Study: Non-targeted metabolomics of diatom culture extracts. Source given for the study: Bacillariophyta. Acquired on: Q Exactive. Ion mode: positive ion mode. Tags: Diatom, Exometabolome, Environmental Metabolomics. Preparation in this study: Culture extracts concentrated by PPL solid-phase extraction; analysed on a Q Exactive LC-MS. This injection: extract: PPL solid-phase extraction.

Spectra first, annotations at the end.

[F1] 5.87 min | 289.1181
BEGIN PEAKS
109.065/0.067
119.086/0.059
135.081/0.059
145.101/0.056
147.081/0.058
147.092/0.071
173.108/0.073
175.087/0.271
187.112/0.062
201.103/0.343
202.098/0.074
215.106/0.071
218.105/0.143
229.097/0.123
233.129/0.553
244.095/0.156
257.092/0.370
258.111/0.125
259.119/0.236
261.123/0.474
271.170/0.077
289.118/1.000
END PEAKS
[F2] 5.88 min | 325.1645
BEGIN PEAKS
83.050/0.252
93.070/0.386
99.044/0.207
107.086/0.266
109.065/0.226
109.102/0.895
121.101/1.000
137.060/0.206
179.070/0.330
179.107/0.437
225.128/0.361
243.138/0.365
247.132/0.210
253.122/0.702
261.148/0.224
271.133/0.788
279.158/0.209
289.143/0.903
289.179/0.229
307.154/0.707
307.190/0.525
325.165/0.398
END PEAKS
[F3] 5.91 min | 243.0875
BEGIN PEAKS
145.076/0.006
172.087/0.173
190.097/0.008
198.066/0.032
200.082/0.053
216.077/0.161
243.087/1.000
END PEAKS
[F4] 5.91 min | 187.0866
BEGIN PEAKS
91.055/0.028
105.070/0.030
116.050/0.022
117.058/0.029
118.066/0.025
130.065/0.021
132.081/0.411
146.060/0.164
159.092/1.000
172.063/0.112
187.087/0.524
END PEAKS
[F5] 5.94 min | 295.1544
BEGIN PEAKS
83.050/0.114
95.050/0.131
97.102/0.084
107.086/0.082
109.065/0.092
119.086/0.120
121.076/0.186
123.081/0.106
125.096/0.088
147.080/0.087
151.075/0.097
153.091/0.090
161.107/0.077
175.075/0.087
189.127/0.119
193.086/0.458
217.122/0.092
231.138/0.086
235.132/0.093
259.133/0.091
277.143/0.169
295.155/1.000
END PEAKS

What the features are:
F1 (289.1181): Best formula C15H16N2O4 as [M+H]+; not identified further.
Peak assignments: 289.118 C15H17N2O4+ precursor; 261.123 C14H17N2O3+ (loss of CO); 257.092 C14H13N2O3+ (loss of CH4O); 233.129 C13H17N2O2+ (loss of C2O2); 229.097 C13H13N2O2+ (loss of C2H4O2); 218.105 C12H14N2O2+•; 201.103 C12H13N2O+ (loss of C3H4O3); 187.112 C13H15O+; 175.087 C10H11N2O+; 173.108 C11H13N2+; 147.092 C9H11N2+; 147.081 C10H11O+; 119.086 C9H11+; 109.065 C7H9O+
F2 (325.1645): The ion is C17H25O6+.
Peak assignments: 325.165 C17H25O6+ precursor; 307.154 C17H23O5+ (loss of H2O); 289.143 C17H21O4+ (loss of 2 H2O); 279.158 C16H23O4+ (loss of CH2O2); 271.133 C17H19O3+ (loss of 3 H2O); 261.148 C16H21O3+ (loss of CH2O2 + H2O); 253.122 C17H17O2+ (loss of H8O4); 247.132 C15H19O3+ (loss of C2H6O3); 243.138 C16H19O2+ (loss of CH6O4); 225.128 C16H17O+; 179.107 C11H15O2+; 179.070 C10H11O3+; 137.060 C8H9O2+; 109.102 C8H13+; 109.065 C7H9O+; 107.086 C8H11+; 99.044 C5H7O2+; 93.070 C7H9+; 83.050 C5H7O+
F3 (243.0875): Putatively lumichrome (C12H10N4O2, [M+H]+): Cc1cc2nc3[nH]c(=O)[nH]c(=O)c3nc2cc1C. Belongs to Organoheterocyclic compounds / Pteridines and derivatives.
Peak assignments: 243.087 C12H11N4O2+ precursor; 216.077 C11H10N3O2+ (loss of HCN); 200.082 C11H10N3O+ (loss of HNCO); 198.066 C11H8N3O+ (loss of CH3NO); 172.087 C10H10N3+ (loss of C2HNO2)
F4 (187.0866): The ion is C11H11N2O+. Confidence 0.99.
Peak assignments: 187.087 C11H11N2O+ precursor; 172.063 C10H8N2O+•; 159.092 C10H11N2+ (loss of CO); 146.060 C9H8NO+ (loss of C2H3N); 132.081 C9H10N+ (loss of C2HNO)
F5 (295.1544): The ion is C16H23O5+.
Peak assignments: 295.155 C16H23O5+ precursor; 277.143 C16H21O4+ (loss of H2O); 259.133 C16H19O3+ (loss of 2 H2O); 235.132 C14H19O3+ (loss of C2H4O2); 231.138 C15H19O2+ (loss of CH2O2 + H2O); 217.122 C14H17O2+ (loss of C2H6O3); 193.086 C11H13O3+; 189.127 C13H17O+; 175.075 C11H11O2+; 153.091 C9H13O2+; 151.075 C9H11O2+; 147.080 C10H11O+; 125.096 C8H13O+; 119.086 C9H11+; 109.065 C7H9O+; 107.086 C8H11+; 97.102 C7H13+; 95.050 C6H7O+; 83.050 C5H7O+
